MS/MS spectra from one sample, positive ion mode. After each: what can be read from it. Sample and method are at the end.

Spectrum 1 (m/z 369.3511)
369.351	100	C27H45+ (precursor)
259.242	6	C19H31+
243.211	7	C18H27+
233.226	5	C17H29+
215.179	6	C16H23+
203.179	5	C15H23+
189.164	5	C14H21+
175.148	7	C13H19+
161.132	15	C12H17+
149.132	6	C11H17+
147.117	13	C11H15+
135.117	12	C10H15+
109.101	6	C8H13+
95.085	6	C7H11+
Assignment: Composition C27H45+; not identified further. Eluted at 1.5 min.

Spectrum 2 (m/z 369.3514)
369.351	100	C27H45+ (precursor)
259.242	5	C19H31+
257.226	5	C19H29+
243.210	6	C18H27+
233.226	5	C17H29+
203.179	5	C15H23+
175.148	6	C13H19+
161.132	14	C12H17+
149.132	6	C11H17+
147.117	13	C11H15+
135.117	11	C10H15+
128.953	4
109.101	6	C8H13+
95.085	5	C7H11+
Assignment: Composition C27H45+; not identified further. Eluted at 1.1 min.

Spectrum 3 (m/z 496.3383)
496.340	28	C24H51NO7P+ (precursor)
478.329	12	C24H49NO6P+ (loss of H2O)
419.255	1
313.274	4	C19H37O3+
258.110	3
184.073	100	C5H15NO4P+
125.000	1
104.107	46	C5H14NO+
Assignment: [M+H]+ of LPC 16:0, C24H50NO7P (rule-based lipid annotation). Branching and the place of the chain on the backbone are not determined. Eluted at 7.6 min.

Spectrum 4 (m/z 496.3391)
496.340	27	C24H51NO7P+ (precursor)
478.329	12	C24H49NO6P+ (loss of H2O)
419.255	1
313.274	4
258.110	3
184.073	100	C5H15NO4P+
125.000	1
104.107	44	C5H14NO+
Assignment: Lipid: LPC 16:0 (C24H50NO7P, [M+H]+). Branching and the place of the chain on the backbone are not determined. Eluted at 7.7 min.

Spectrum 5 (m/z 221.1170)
221.117	100	C13H17O3+ (precursor)
193.122	18	C12H17O2+ (loss of CO)
175.112	2	C12H15O+ (loss of CH2O2)
165.055	16	C9H9O3+ (loss of C4H8)
163.076	1
151.112	3	C10H15O+ (loss of C3H2O2)
137.060	8	C8H9O2+ (loss of C5H8O)
133.101	1	C10H13+ (loss of C3H4O3)
125.060	2	C7H9O2+ (loss of C6H8O)
111.044	1
Assignment: Composition C13H17O3+; not identified further. Eluted at 4.6 min.

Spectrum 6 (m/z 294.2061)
294.209	2	C17H28NO3+ (precursor)
221.117	100	C13H17O3+ (loss of C4H11N)
203.107	40
175.111	4	C12H15O+
165.054	4	C9H9O3+
161.096	15	C11H13O+
Assignment: Composition C17H28NO3+; not identified further. Eluted at 4.9 min.

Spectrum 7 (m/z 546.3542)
546.355	23	C28H53NO7P+ (precursor)
528.345	12	C28H51NO6P+ (loss of H2O)
469.271	1
363.289	2
258.110	3
184.073	100	C5H15NO4P+
125.000	1
104.107	47	C5H14NO+
Assignment: [M+H]+ of LPC 20:3, C28H52NO7P (rule-based lipid annotation). The chain is known only by its carbons and double bonds. Eluted at 7.1 min.

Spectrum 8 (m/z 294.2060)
294.206	63	C17H28NO3+ (precursor)
277.180	11	C17H25O3+ (loss of NH3)
252.891	4
244.100	3
238.143	32	C13H20NO3+ (loss of C4H8)
231.039	4
221.117	100	C13H17O3+ (loss of C4H11N)
220.133	6	C13H18NO2+ (loss of C4H10O)
203.106	34
187.048	9
177.107	3
175.111	4	C12H15O+
165.055	6	C9H9O3+
161.096	12	C11H13O+
Assignment: Ion formula probably C17H28NO3+. Eluted at 4.8 min.

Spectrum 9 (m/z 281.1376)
281.134	3
275.826	1
263.166	2
179.106	2
151.027	2
147.065	4	C6H11O4+
135.080	100	C9H11O+
129.054	15	C6H9O3+
119.085	9	C9H11+
111.044	16	C6H7O2+
107.085	20	C8H11+
104.992	1
99.044	5	C5H7O2+
91.039	8	C3H7O3+
Assignment: Composition C15H21O5+; not identified further. Eluted at 4.2 min.
Ranked candidates for C15H22O6 [M+H-H2O]+: 0.10 Cc1ccc(C2OC(CO)C(O)C(C(O)CO)O2)cc1C; 0.05 Cc1ccc(C2OCC(O)C(C(O)C(O)CO)O2)cc1C; 0.85 none of these

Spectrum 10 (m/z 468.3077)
468.309	30	C22H47NO7P+ (precursor)
450.298	13	C22H45NO6P+ (loss of H2O)
391.224	1
285.243	4	C17H33O3+
258.110	3
184.073	100	C5H15NO4P+
125.000	1
104.107	46	C5H14NO+
Assignment: [M+H]+ of LPC 14:0, C22H46NO7P (rule-based lipid annotation). Branching and the place of the chain on the backbone are not determined. Eluted at 6.1 min.

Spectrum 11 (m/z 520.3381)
520.340	25	C26H51NO7P+ (precursor)
502.330	12	C26H49NO6P+ (loss of H2O)
443.256	1
337.274	3
258.110	3
184.073	100	C5H15NO4P+
125.000	1
104.107	45	C5H14NO+
Assignment: Lipid: LPC 18:2 (C26H50NO7P, [M+H]+). Eluted at 6.7 min.

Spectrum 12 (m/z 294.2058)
232.266	1
222.105	1
221.117	100	C13H17O3+ (loss of C4H11N)
203.106	42
179.108	2
175.111	3
165.055	3
161.096	16	C11H13O+
Assignment: Composition C17H28NO3+; not identified further. Likely class: Benzene and substituted derivatives. Eluted at 5.3 min.

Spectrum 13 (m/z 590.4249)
532.250	12
531.248	84
291.232	92	C19H31O2+
273.221	7	C19H29O+
247.206	57	C17H27O+
209.117	16	C12H17O3+
177.112	24
165.091	37	C10H13O2+
149.096	7	C10H13O+
147.080	15	C10H11O+
146.982	9
133.086	100
121.065	27	C8H9O+
104.107	35
Assignment: Composition C31H60NO9+; not identified further. Eluted at 6.4 min.

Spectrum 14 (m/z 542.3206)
542.321	32	C26H50NNaO7P+ (precursor)
483.248	100	C23H41NaO7P+ (loss of C3H9N)
359.256	8	C21H36NaO3+
337.274	29	C21H37O3+
146.982	61	C2H5NaO4P+
104.107	2
Assignment: C26H50NNaO7P+; most likely C26H50NO7P as [M+Na]+. No structure assigned. Eluted at 6.6 min.

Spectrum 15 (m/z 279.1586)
220.053	2
219.070	3
151.075	1
149.023	100	C8H5O3+
133.065	13	C9H9O+
129.055	20	C6H9O3+
111.044	3
109.101	1
99.044	2
Assignment: C16H23O4+; most likely C16H22O4 as [M+H]+. No structure assigned. Eluted at 3.8 min.

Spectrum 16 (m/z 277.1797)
277.179	100	C17H25O3+ (precursor)
259.169	12	C17H23O2+ (loss of H2O)
249.186	2
221.117	71	C13H17O3+ (loss of C4H8)
219.138	24	C14H19O2+ (loss of C3H6O)
219.082	5
217.122	2
203.107	8	C13H15O2+ (loss of C4H10O)
175.111	3	C12H15O+
165.054	6	C9H9O3+
163.075	14	C10H11O2+
161.060	5	C10H9O2+
133.064	2
98.975	1
Assignment: Composition C17H25O3+; not identified further. Eluted at 5.0 min.

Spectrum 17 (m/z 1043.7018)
536.370	1
524.363	1
523.358	26
522.356	83
505.349	5
504.345	16
339.289	3
258.110	4
185.077	5
184.073	100	C5H15NO4P+
125.000	3
105.110	3
104.107	54	C5H14NO+
Assignment: Composition C52H105N2O14P2+; not identified further. Likely class: Glycerophospholipids. Eluted at 7.7 min.

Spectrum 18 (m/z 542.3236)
542.324	12	C28H49NO7P+ (precursor)
524.313	7	C28H47NO6P+ (loss of H2O)
258.110	2
184.073	100	C5H15NO4P+
125.000	2
104.107	35	C5H14NO+
Assignment: Level 3: LPC 20:5 | C28H48NO7P | [M+H]+. Eluted at 5.8 min.

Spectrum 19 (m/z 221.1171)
221.117	100	C13H17O3+ (precursor)
203.107	3	C13H15O2+ (loss of H2O)
193.122	3	C12H17O2+ (loss of CO)
179.107	32	C11H15O2+ (loss of C2H2O)
175.112	1
165.055	45	C9H9O3+ (loss of C4H8)
161.096	2
137.060	2
Assignment: Composition C13H17O3+; not identified further. Eluted at 5.1 min.

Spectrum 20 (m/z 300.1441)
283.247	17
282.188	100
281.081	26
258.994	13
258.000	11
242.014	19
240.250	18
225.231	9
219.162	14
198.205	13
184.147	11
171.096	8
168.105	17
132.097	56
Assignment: No confident match or formula. Eluted at 5.6 min.

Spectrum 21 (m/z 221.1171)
221.117	100	C13H17O3+ (precursor)
193.122	18	C12H17O2+ (loss of CO)
179.107	1
175.112	2	C12H15O+ (loss of CH2O2)
165.055	16	C9H9O3+ (loss of C4H8)
163.076	1
151.112	2	C10H15O+ (loss of C3H2O2)
137.060	8	C8H9O2+ (loss of C5H8O)
133.101	1	C10H13+ (loss of C3H4O3)
125.060	1	C7H9O2+ (loss of C6H8O)
111.044	1
Assignment: Composition C13H17O3+; not identified further. Eluted at 4.7 min.

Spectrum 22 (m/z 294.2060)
277.181	1
221.117	100	C13H17O3+ (loss of C4H11N)
219.139	1
203.106	43
175.112	3
165.055	3
161.096	16	C11H13O+
113.955	1
Assignment: Composition C17H28NO3+; not identified further. Eluted at 5.0 min.

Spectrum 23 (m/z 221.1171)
221.117	100	C13H17O3+ (precursor)
203.107	3	C13H15O2+ (loss of H2O)
193.123	3	C12H17O2+ (loss of CO)
179.107	31	C11H15O2+ (loss of C2H2O)
175.112	1
165.055	44	C9H9O3+ (loss of C4H8)
161.096	1
137.060	2	C8H9O2+ (loss of C5H8O)
Assignment: Composition C13H17O3+; not identified further. Eluted at 4.9 min.

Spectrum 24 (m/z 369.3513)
369.351	100	C27H45+ (precursor)
287.273	5	C21H35+ (loss of C6H10)
259.242	6	C19H31+
243.210	5	C18H27+
215.179	6	C16H23+
203.179	4	C15H23+
189.164	5	C14H21+
175.148	6	C13H19+
161.132	13	C12H17+
149.132	6	C11H17+
147.117	14	C11H15+
135.117	10	C10H15+
128.953	5
109.101	6	C8H13+
Assignment: Composition C27H45+; not identified further. Likely class: Steroids and steroid derivatives. Eluted at 1.9 min.

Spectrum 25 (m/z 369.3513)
369.351	100	C27H45+ (precursor)
287.273	5	C21H35+ (loss of C6H10)
259.242	6	C19H31+
243.210	7	C18H27+
233.227	4	C17H29+
215.180	5	C16H23+
203.180	5	C15H23+
175.148	5	C13H19+
161.132	14	C12H17+
149.132	5	C11H17+
147.117	13	C11H15+
135.117	10	C10H15+
109.101	7	C8H13+
95.085	5	C7H11+
Assignment: Composition C27H45+; not identified further. Eluted at 1.3 min.

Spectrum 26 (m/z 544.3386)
544.340	18	C28H51NO7P+ (precursor)
526.330	10	C28H49NO6P+ (loss of H2O)
361.274	1
258.110	3
184.073	100	C5H15NO4P+
125.000	2
104.107	45	C5H14NO+
Assignment: LPC 20:4, C28H50NO7P, [M+H]+; lysophosphatidylcholine by its class-specific fragments. The chain is known only by its carbons and double bonds. Eluted at 6.6 min.

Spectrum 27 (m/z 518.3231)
518.324	20	C26H49NO7P+ (precursor)
500.313	11	C26H47NO6P+ (loss of H2O)
441.240	1
335.258	3
258.110	3
184.073	100	C5H15NO4P+
125.000	2
104.107	44	C5H14NO+
Assignment: Lipid: LPC 18:3 (C26H48NO7P, [M+H]+). Double-bond position and branching are not determined. Eluted at 6.0 min.

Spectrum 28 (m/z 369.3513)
369.352	100	C27H45+ (precursor)
259.242	6	C19H31+
243.211	6	C18H27+
233.227	5	C17H29+
215.179	5	C16H23+
189.164	5	C14H21+
175.148	6	C13H19+
161.132	13	C12H17+
149.133	6	C11H17+
147.117	13	C11H15+
135.117	10	C10H15+
128.954	4
109.101	5	C8H13+
95.085	5	C7H11+
Assignment: Composition C27H45+; not identified further. Likely class: Steroids and steroid derivatives. Eluted at 1.7 min.

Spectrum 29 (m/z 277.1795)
277.180	100	C17H25O3+ (precursor)
259.169	14	C17H23O2+ (loss of H2O)
235.169	4	C15H23O2+ (loss of C2H2O)
221.117	75	C13H17O3+ (loss of C4H8)
219.138	64	C14H19O2+ (loss of C3H6O)
219.083	4
217.122	4	C14H17O2+ (loss of C3H8O)
203.107	20	C13H15O2+ (loss of C4H10O)
179.070	3	C10H11O3+ (loss of C7H14)
175.111	9	C12H15O+
165.054	3	C9H9O3+
163.075	38	C10H11O2+
161.096	3	C11H13O+
161.060	13	C10H9O2+
Assignment: Composition C17H25O3+; not identified further. Eluted at 5.1 min.

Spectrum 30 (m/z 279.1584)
219.070	2
151.075	3
149.023	100	C8H5O3+
133.064	9	C9H9O+
129.054	25	C6H9O3+
111.044	5	C6H7O2+
99.044	2
Assignment: C16H23O4+; most likely C16H22O4 as [M+H]+. No structure assigned. Likely class: Benzene and substituted derivatives. Eluted at 4.2 min.
Ranked candidates for C16H22O4 [M+H]+: 0.18 Diisobutyl phthalate, CC(C)COC(=O)c1ccccc1C(=O)OCC(C)C; 0.05 Dibutyl phthalate, CCCCOC(=O)c1ccccc1C(=O)OCCCC; 0.05 Octyl hydrogen phthalate, CCCCCCCCOC(=O)c1ccccc1C(=O)O; 0.72 none of these

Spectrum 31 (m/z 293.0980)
293.098	11	C10H17N2O8+ (precursor)
247.092	5	C9H15N2O6+ (loss of CH2O2)
160.060	100	C6H10NO4+ from *CCN(CC(=O)O)CC(=O)O
132.065	31	C5H10NO3+
114.055	3
Assignment: [M+H]+ of C10H16N2O8: EDTA, O=C(O)CN(CCN(CC(=O)O)CC(=O)O)CC(=O)O. Likely class: Carboxylic acids and derivatives. Eluted at 2.1 min.
Ranked candidates for C10H16N2O8 [M+H]+: 0.94 EDTA, O=C(O)CN(CCN(CC(=O)O)CC(=O)O)CC(=O)O; 0.06 none of these

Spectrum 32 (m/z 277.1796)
277.180	100	C17H25O3+ (precursor)
259.169	1	C17H23O2+ (loss of H2O)
235.169	11	C15H23O2+ (loss of C2H2O)
221.117	25	C13H17O3+ (loss of C4H8)
219.083	1
217.159	1
201.127	2	C14H17O+ (loss of C3H8O2)
193.122	1	C12H17O2+ (loss of C5H8O)
183.117	3	C14H15+ (loss of C3H10O3)
177.091	1	C11H13O2+
173.132	1
165.054	3	C9H9O3+
159.117	2	C12H15+
159.081	1
Assignment: Composition C17H25O3+; not identified further. Eluted at 5.4 min.

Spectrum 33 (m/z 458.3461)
440.225	15
439.221	38
377.265	23
338.277	44
337.273	100	C21H37O3+
315.180	70	C16H27O6+
291.232	35
247.205	26	C17H27O+
209.117	31	C12H17O3+
195.003	52
165.091	72	C10H13O2+
133.086	71
121.065	63	C8H9O+
120.966	43
Assignment: C25H48NO6+; most likely C25H44O6 as [M+NH4]+. No structure assigned. Eluted at 6.9 min.
Ranked candidates for C25H44O6 [M+NH4]+: 0.20 CCCCCCCCCc1ccc(OCCOCCOCCOCCOCCO)cc1; 0.05 CCCCCCC(C)(C)c1ccc(OCCOCCOCCOCCOCCO)cc1; 0.75 none of these

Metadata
Organism or sample type: Homo sapiens
Study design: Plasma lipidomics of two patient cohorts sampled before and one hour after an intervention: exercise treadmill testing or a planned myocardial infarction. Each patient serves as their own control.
Method: LC-MS positive mode, Orbitrap Velos, CSH column
Extract: modified Folch chloroform/methanol
Material: plasma
Data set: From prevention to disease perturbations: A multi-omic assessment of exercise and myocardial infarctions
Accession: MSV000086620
